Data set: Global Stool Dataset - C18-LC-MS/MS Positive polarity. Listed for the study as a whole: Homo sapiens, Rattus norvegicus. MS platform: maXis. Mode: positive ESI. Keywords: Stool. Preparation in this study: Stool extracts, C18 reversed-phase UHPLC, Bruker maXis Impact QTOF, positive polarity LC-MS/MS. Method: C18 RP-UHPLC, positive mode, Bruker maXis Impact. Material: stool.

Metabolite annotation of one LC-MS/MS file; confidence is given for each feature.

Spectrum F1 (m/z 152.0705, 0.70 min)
strong (>30%): 109.053 110.060 [C6H8NO+ (C2H2O lost)]
medium (5-30%): 92.050 [C6H6N+ (C2H4O2 lost)] 93.034 [C6H5O+ (C2H5NO lost)] 93.057 [C6H7N+•] 107.062 109.074 111.060 112.041 130.064 134.059 [C8H8NO+ (H2O lost)] 136.044 137.101 152.071 [precursor]
Best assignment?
Likely formula C8H9NO2 ([M+H]+, ion C8H10NO2+).

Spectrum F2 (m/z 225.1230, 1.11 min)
strong (>30%): 161.106 [C10H13N2+ (CH2O2 + H2O lost)]
medium (5-30%): 103.051 107.063 120.081 [C8H10N+] 134.093 134.131 138.054 [C7H8NO2+ (C4H9NO lost)] 142.974 147.096 160.988 170.988 179.000 197.020 207.114 [C11H15N2O2+ (H2O lost)]
Identity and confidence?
Likely formula C11H16N2O3 ([M+H]+, ion C11H17N2O3+).

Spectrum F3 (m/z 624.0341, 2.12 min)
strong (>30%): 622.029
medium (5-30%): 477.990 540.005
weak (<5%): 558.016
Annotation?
No annotation.

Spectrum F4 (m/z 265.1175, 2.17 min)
strong (>30%): 120.080 [C8H10N+] 130.050 [C5H8NO3+]
medium (5-30%): 91.055 [C7H7+] 102.058 103.055 121.085 131.049 [C9H7O+] 135.092 136.076 [C8H10NO+] 150.069 153.103 159.093 166.087 [C9H12NO2+ (C4H5NO2 lost)] 219.113 [C12H15N2O2+ (CH2O2 lost)]
What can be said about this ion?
Likely formula C13H16N2O4 ([M+H]+, ion C13H17N2O4+). Likely class: Carboxylic acids and derivatives.
Ranked candidates for C13H16N2O4 [M+H]+: 2-[(2-acetamidoacetyl)amino]-3-phenylpropanoic acid, CC(=O)NCC(=O)NC(Cc1ccccc1)C(=O)O 0.24 | Phenylacetylglutamine, NC(=O)CCC(NC(=O)Cc1ccccc1)C(=O)O 0.13 | something else 0.63

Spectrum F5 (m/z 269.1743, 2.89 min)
strong (>30%): 105.069 [C8H9+] 107.086 [C8H11+] 109.101 [C8H13+] 119.085 [C9H11+] 133.100 [C10H13+] 135.078 145.101 [C11H13+] 147.117 [C11H15+] 149.096 [C10H13O+] 163.146 173.132 [C13H17+ (C2H8O4 lost)] 179.105 [C11H15O2+ (C4H10O2 lost)] 187.147 [C14H19+ (CH6O4 lost)] 191.144 [C13H19O+ (C2H6O3 lost)]
Best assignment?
Level 4: C15H24O4 | [M+H]+.

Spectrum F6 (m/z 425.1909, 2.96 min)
strong (>30%): 120.081 [C8H10N+] 264.122 [C14H18NO4+] 341.150 [C19H21N2O4+ (CH8O4 lost)] 389.170 [C20H25N2O6+ (2 H2O lost)]
medium (5-30%): 116.071 [C5H10NO2+] 136.075 [C8H10NO+] 200.111 202.085 [C12H12NO2+] 228.101 [C14H14NO2+] 246.114 [C17H14N2+•] 263.137 [C14H19N2O3+] 265.123 301.107 [C17H17O5+] 342.156
What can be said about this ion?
Likely formula C20H28N2O8 ([M+H]+, ion C20H29N2O8+). Likely class: Carboxylic acids and derivatives.
Ranked candidates for C20H28N2O8 [M+H]+: O=C(CNC(Cc1ccccc1)C(=O)N1CCCC1C(=O)O)C(O)C(O)C(O)CO (in silico) 0.19 | O=C(O)C1CCCN1C(=O)C(Cc1ccccc1)NCC1(O)OC(CO)C(O)C1O (in silico) 0.04 | something else 0.77

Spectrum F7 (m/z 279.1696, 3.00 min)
strong (>30%): 120.081 [C8H10N+]
medium (5-30%): 103.054 [C8H7+] 121.084 123.041 130.066 [C9H8N+] 132.078 149.024 [C8H5O3+] 159.089 162.084 222.109 234.128
weak (<5%): 146.060 [C9H8NO+] 167.082 [C8H11N2O2+] 173.056
What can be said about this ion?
Likely formula C15H22N2O3 ([M+H]+, ion C15H23N2O3+). Likely class: Carboxylic acids and derivatives.

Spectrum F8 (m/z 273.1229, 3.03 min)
strong (>30%): 209.107 [C14H13N2+ (CH2O2 + H2O lost)] 255.112 [C15H15N2O2+ (H2O lost)]
medium (5-30%): 103.054 [C8H7+] 104.057 105.070 [C8H9+] 118.052 [C7H6N2+•] 155.086 182.096 [C13H12N+ (C2H5NO3 lost)] 210.111 256.113
weak (<5%): 107.058 156.078 167.070 [C9H11O3+]
Best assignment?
Likely formula C15H16N2O3 ([M+H]+, ion C15H17N2O3+). Likely class: Carboxylic acids and derivatives.

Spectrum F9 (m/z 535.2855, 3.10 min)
strong (>30%): 120.080 [C8H10N+] 147.076 [C5H11N2O3+] 233.164 [C14H21N2O+] 318.181 [C17H24N3O3+]
medium (5-30%): 121.086 129.065 [C5H9N2O2+] 171.111 186.087 [C7H12N3O3+] 229.155 [C11H21N2O3+] 234.166 257.125 261.158 275.136 389.217 [C20H29N4O4+]
Annotation?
Likely formula C25H38N6O7 ([M+H]+, ion C25H39N6O7+). Likely class: Polypeptides.

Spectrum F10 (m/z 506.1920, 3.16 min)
strong (>30%): 269.128 [C16H17N2O2+] 315.133 [C17H19N2O4+]
medium (5-30%): 119.072 [C8H9N+•] 136.074 [C8H10NO+] 201.123 [C9H17N2O3+] 252.101 [C16H14NO2+] 254.116 [C16H16NO2+] 255.122 [C13H19O5+] 271.111 [C20H15O+] 298.104 316.137 433.177 [C25H25N2O5+ (C2H3NO2 lost)] 461.171 [C26H25N2O6+ (CH3NO lost)] 478.194 [C26H28N3O6+ (CO lost)]
Annotation?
Likely formula C27H27N3O7 ([M+H]+, ion C27H28N3O7+). Likely class: Carboxylic acids and derivatives.
Ranked candidates for C27H27N3O7 [M+H]+: NC1Cc2ccc(O)c(c2)Oc2ccc(cc2)CC(C(=O)O)NC(=O)C(Cc2ccc(O)cc2)NC1=O (in silico) 0.14 | NC1Cc2ccc(cc2)Oc2cc(ccc2O)CC(C(=O)O)N=C(O)C(Cc2ccc(O)cc2)N=C1O (in silico) 0.03 | something else 0.83

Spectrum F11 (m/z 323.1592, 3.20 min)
strong (>30%): 124.075 [C7H10NO+] 136.075 [C8H10NO+]
medium (5-30%): 96.080 [C6H10N+] 106.067 110.075 121.079 138.090 [C8H12NO+] 164.072 165.054 [C9H9O3+] 175.120 182.077 200.105 [C13H14NO+] 218.113 246.112 [C14H16NO3+ (C2H7NO2 lost)]
Annotation?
Composition C16H23N2O5+; not identified further.

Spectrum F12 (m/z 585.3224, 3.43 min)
strong (>30%): 229.153 [C11H21N2O3+]
medium (5-30%): 129.102 [C6H13N2O+] 171.112 [C8H15N2O2+] 183.147 209.093 227.103 228.134 [C10H18N3O3+] 230.156 244.092 [C9H14N3O5+] 357.175 [C15H25N4O6+]
weak (<5%): 329.178
Best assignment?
Likely formula C26H44N6O9 ([M+H]+, ion C26H45N6O9+). Likely class: Polypeptides.

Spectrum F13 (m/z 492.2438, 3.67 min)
strong (>30%): 159.112 [C7H15N2O2+] 187.107 [C8H15N2O3+] 188.069 [C11H10NO2+] 205.096 [C11H13N2O2+] 306.144 [C15H20N3O4+]
medium (5-30%): 103.037 146.060 [C9H8NO+] 173.128 [C8H17N2O2+] 215.138 [C10H19N2O3+] 235.105 245.092 [C13H13N2O3+] 260.141 [C19H18N+] 288.150 [C7H22N5O7+] 437.234
Annotation?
Likely formula C23H33N5O7 ([M+H]+, ion C23H34N5O7+).
Ranked candidates for C23H33N5O7 [M+H]+: CC(C)C(NC(=O)C(N)CO)C(=O)NC(C(=O)NC(Cc1c[nH]c2ccccc12)C(=O)O)C(C)O (in silico) 0.21 | something else 0.79

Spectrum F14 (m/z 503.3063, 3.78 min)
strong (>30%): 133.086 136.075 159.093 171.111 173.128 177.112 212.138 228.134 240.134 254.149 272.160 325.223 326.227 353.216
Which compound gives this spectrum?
Unassigned.

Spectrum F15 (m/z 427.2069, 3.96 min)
strong (>30%): 120.081 [C8H10N+] 162.091 [C10H12NO+]
medium (5-30%): 105.069 [C8H9+] 132.080 [C9H10N+] 134.096 [C9H12N+] 144.080 [C10H10N+] 163.094 198.091 [C13H12NO+] 228.099 246.115 264.121 [C14H18NO4+] 265.153 [C14H21N2O3+] 307.163 [C16H23N2O4+] 343.167
Identity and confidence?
Likely formula C20H30N2O8 ([M+H]+, ion C20H31N2O8+). Likely class: Carboxylic acids and derivatives.

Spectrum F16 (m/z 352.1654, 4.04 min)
strong (>30%): 120.080 [C8H10N+] 188.070 [C11H10NO2+]
medium (5-30%): 103.054 [C8H7+] 130.063 132.081 136.074 146.061 [C9H8NO+] 159.090 [C10H11N2+] 165.068 170.060 183.080 189.075 205.096 [C11H13N2O2+] 350.236
What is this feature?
Formula C20H21N3O3, ion [M+H]+. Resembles H-phe-trp-oh (c1cccc(CC(N)C(=O)NC(Cc2c[nH]c3ccccc23)C(=O)O)c1) but not peak for peak; possibly an isomer. Class: Carboxylic acids and derivatives.

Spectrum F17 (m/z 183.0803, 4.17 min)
strong (>30%): 153.070 [C12H9+ (CH2O lost)] 165.069 [C13H9+ (H2O lost)] 181.064 183.080 [precursor]
medium (5-30%): 115.055 129.067 141.069 [C11H9+ (C2H2O lost)] 152.062 [C12H8+•] 154.078 [C12H10+•] 155.085 [C12H11+ (CO lost)] 164.059 166.074 168.057 [C12H8O+•] 169.063 [C12H9O+ (CH2 lost)]
Annotation?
Composition C13H11O+; not identified further.

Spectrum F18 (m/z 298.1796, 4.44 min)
strong (>30%): 107.049 [C7H7O+] 134.059 [C8H8NO+] 141.070 [C11H9+] 142.076 160.085 178.077 [C14H10+•] 179.084 194.072 [C14H10O+•] 198.023 202.077 [C16H10+•] 217.100 [C17H13+ (C2H11NO2 lost)] 220.088 [C16H12O+•] 235.111 [C17H15O+ (C2H9NO lost)] 280.169 [C19H22NO+ (H2O lost)]
What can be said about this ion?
Likely formula C19H23NO2 ([M+H]+, ion C19H24NO2+).
Ranked candidates for C19H23NO2 [M+H]+: 11-[3-(dimethylamino)propyl]-6H-benzo[c][1]benzoxepin-11-ol, CN(C)CCCC1(O)c2ccccc2COc2ccccc21 0.49 | something else 0.51

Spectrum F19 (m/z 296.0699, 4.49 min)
strong (>30%): 108.044 [C6H6NO+] 134.060 [C8H8NO+ (piece *c1ccc(NC(C)=O)cc1)] 198.021 [C8H8NO3S+ (piece *S(=O)(=O)c1ccc(NC(C)=O)cc1)]
medium (5-30%): 135.064 136.075 [C8H10NO+ (piece *c1ccc(NC(C)=O)cc1)] 146.071 [C8H8N3+] 147.078 [C8H9N3+•] 150.054 [C8H8NO2+] 156.011 [C6H6NO2S+] 160.086 [C9H10N3+] 162.067 188.081 [C10H10N3O+] 189.087 194.039
What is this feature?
C12H13N3O4S, seen as [M+H]+. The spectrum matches Acetyl-sulfamethoxazole, CC(=O)Nc1ccc(S(=O)(=O)Nc2cc(C)on2)cc1 (MSI level 2). Class: Benzenoids > Benzene and substituted derivatives.

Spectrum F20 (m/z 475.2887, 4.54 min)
strong (>30%): 229.153 [C11H21N2O3+]
medium (5-30%): 120.080 [C8H10N+] 219.149 [C13H19N2O+] 230.155
weak (<5%): 307.129 [C15H19N2O5+]
Identity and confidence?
Likely formula C25H38N4O5 ([M+H]+, ion C25H39N4O5+).
Ranked candidates for C25H38N4O5 [M+H]+: CCC(C)C(NC(=O)C1CCCN1C(=O)C(Cc1ccccc1)NC(=O)C(N)C(C)C)C(=O)O (in silico) 0.12 | CC(C)CC(NC(=O)C1CCCN1C(=O)C(Cc1ccccc1)NC(=O)C(N)C(C)C)C(=O)O (in silico) 0.05 | something else 0.83

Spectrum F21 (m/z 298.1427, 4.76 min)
strong (>30%): 203.084 [C16H11+ (C2H9NO3 lost)] 221.096 [C16H13O+ (C2H7NO2 lost)] 231.080 [C17H11O+ (CH9NO2 lost)] 232.083 234.067 [C16H10O2+•] 249.091 [C17H13O2+ (CH7NO lost)] 250.091
medium (5-30%): 167.101 193.069 202.079 204.090 206.073 [C15H10O+•] 223.073 [C15H11O2+ (C3H9NO lost)] 235.068
What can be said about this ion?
Likely formula C18H19NO3 ([M+H]+, ion C18H20NO3+).

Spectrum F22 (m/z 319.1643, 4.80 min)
strong (>30%): 148.075 [C9H10NO+] 166.085 [C9H12NO2+] 194.080 [C10H12NO3+]
medium (5-30%): 106.065 [C7H8N+] 134.060 [C8H8NO+] 135.066 149.080 167.089 176.070 [C10H10NO2+] 195.084 259.142 [C15H19N2O2+ (C2H4O2 lost)]
weak (<5%): 124.076 [C7H10NO+] 136.075 [C8H10NO+] 273.160 [C16H21N2O2+ (CH2O2 lost)]
Best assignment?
Composition C17H23N2O4+; not identified further.

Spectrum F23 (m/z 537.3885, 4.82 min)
strong (>30%): 130.085 [C6H12NO2+] 147.113 [C6H15N2O2+] 180.099 337.250 483.355 [C30H47N2O3+ (3 H2O lost)] 484.359 501.365 [C30H49N2O4+ (2 H2O lost)] 502.368 519.378 [C30H51N2O5+ (H2O lost)] 520.379 537.387 [precursor]
medium (5-30%): 166.088 319.238 [C19H31N2O2+] 535.405
Which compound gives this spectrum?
Tentative: Lys-CA (C30H52N2O6, [M+H]+), CC(CCC(=O)NC(CCCCN)C(=O)O)C1CCC2C3C(O)CC4CC(O)CCC4(C)C3CC(O)C12C, or a close isomer.

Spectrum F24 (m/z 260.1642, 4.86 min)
strong (>30%): 129.071 145.064 [C10H9O+] 155.085 [C12H11+] 157.065 [C11H9O+] 183.079 [C13H11O+ (C3H11NO lost)] 260.163 [precursor]
medium (5-30%): 116.108 [C6H14NO+] 128.061 [C10H8+•] 141.069 [C11H9+] 153.070 155.059 156.089 165.069 [C13H9+ (C3H13NO2 lost)] 168.053
Annotation?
Likely formula C16H21NO2 ([M+H]+, ion C16H22NO2+).

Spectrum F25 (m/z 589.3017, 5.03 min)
strong (>30%): 124.077 136.075 [C8H10NO+] 166.087 167.083 180.099 247.143 [C14H19N2O2+] 301.160 [C13H23N3O5+•] 342.180 [C19H24N3O3+] 343.171 [C15H25N3O6+•] 344.151 [C22H20N2O2+•]
medium (5-30%): 159.091 [C10H11N2+] 203.104 [C11H13N3O+•] 229.153 [C11H21N2O3+] 236.084 [C16H12O2+•]
Annotation?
Composition C33H41N4O6+; not identified further. Another ion of the same compound would help confirm this.

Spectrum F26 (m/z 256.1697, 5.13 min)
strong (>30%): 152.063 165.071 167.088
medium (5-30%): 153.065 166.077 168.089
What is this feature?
No annotation.

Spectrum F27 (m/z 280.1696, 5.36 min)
strong (>30%): 107.049 [C7H7O+] 115.054 [C9H7+] 141.070 [C11H9+] 179.086 [C14H11+] 192.092 [C15H12+•] 194.072 [C14H10O+•] 202.078 [C16H10+•] 207.080 [C15H11O+ (piece *C=C1c2ccccc2COc2ccccc21)] 220.088 [C16H12O+•] 235.112 [C17H15O+ (C2H7N lost)] 280.170 [precursor]
medium (5-30%): 117.070 [C9H9+] 178.077 [C14H10+•] 217.101 [C17H13+ (C2H9NO lost)]
Best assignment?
Level 2: Doxepin | C19H21NO | [M+H]+ | CN(C)CCC=C1c2ccccc2COc2ccccc21 Stereochemistry is not determined. Compound class: Benzoxepines.

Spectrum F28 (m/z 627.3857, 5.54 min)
strong (>30%): 229.154 [C11H21N2O3+] 272.175 [C16H22N3O+] 300.171
medium (5-30%): 159.091 [C10H11N2+] 166.086 [C9H12NO2+] 180.102 [C10H14NO2+] 230.157 255.148 [C16H19N2O+] 273.178 301.168 [C21H21N2+] 328.221 [C16H30N3O4+] 343.167 399.239 [C22H31N4O3+] 624.034
What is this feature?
Likely formula C33H50N6O6 ([M+H]+, ion C33H51N6O6+). Likely class: Polypeptides.

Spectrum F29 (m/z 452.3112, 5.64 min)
strong (>30%): 110.071 [C5H8N3+] 156.076 [C6H10N3O2+] 406.306 [C23H40N3O3+ (CH2O2 lost)] 452.310 [precursor]
medium (5-30%): 111.072 112.085 166.085 [C9H12NO2+] 343.165 407.308 408.320 [C23H42N3O3+ (CO2 lost)]
weak (<5%): 95.059 111.058 157.078 344.169
What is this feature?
Likely formula C24H41N3O5 ([M+H]+, ion C24H42N3O5+). Likely class: Carboxylic acids and derivatives.
Ranked candidates for C24H41N3O5 [M+H]+: O=C(O)CCCCCCCCCCCCCCCCC(=O)NC(Cc1cnc[nH]1)C(=O)O (in silico) 0.12 | O=C(CCCCCCCC1OC1CCCCCCCCO)NC(Cc1cnc[nH]1)C(=O)O (in silico) 0.04 | something else 0.84

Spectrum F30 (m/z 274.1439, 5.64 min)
strong (>30%): 115.054 [C9H7+] 123.043 [C7H7O2+] 143.048 [C10H7O+] 147.043 [C9H7O2+] 161.060 [C10H9O2+] 189.053 [C11H9O3+ (C5H11N lost)] 274.144 [precursor]
medium (5-30%): 105.070 [C8H9+] 125.085 133.064 [C9H9O+] 151.100 162.063 171.044 [C11H7O2+] 190.056
Annotation?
Composition C16H20NO3+; not identified further.

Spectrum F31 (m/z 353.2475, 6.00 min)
strong (>30%): 143.085 [C11H11+] 155.086 [C12H11+] 169.099 185.132 [C14H17+] 197.132 [C15H17+] 211.149 227.146 235.148 [C18H19+] 241.155 253.158 [C18H21O+] 271.166 297.182 [C20H25O2+ (C4H8 lost)] 335.235 [C24H31O+ (H2O lost)] 353.247 [precursor]
What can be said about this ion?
Composition C24H33O2+; not identified further. Likely class: Steroids and steroid derivatives.

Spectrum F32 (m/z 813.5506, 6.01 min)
strong (>30%): 353.247 [C24H33O2+] 355.262 371.258 [C24H35O3+]
medium (5-30%): 335.236 [C24H31O+] 336.239 354.250 356.265 372.260 373.271 389.267 [C24H37O4+]
Annotation?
[2M+H]+ of C24H38O5. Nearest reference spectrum 3-Dehydrocholic acid, CC(CCC(=O)O)C1CCC2C3C(O)CC4CC(=O)CCC4(C)C3CC(O)C12C; the fit is partial, so an isomer is as likely. Class: Steroids and steroid derivatives.

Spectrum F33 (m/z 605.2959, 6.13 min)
strong (>30%): 180.101 [C10H14NO2+] 299.139 [C17H19N2O3+] 452.216 [C25H30N3O5+] 462.200 [C26H28N3O5+] 480.212 481.217 587.285 [C33H39N4O6+ (H2O lost)]
medium (5-30%): 300.141 303.169 [C17H23N2O3+] 343.164 [C19H23N2O4+] 453.222 463.204 482.220 588.288
What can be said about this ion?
Likely formula C33H40N4O7 ([M+H]+, ion C33H41N4O7+). Likely class: Tetrapyrroles and derivatives.
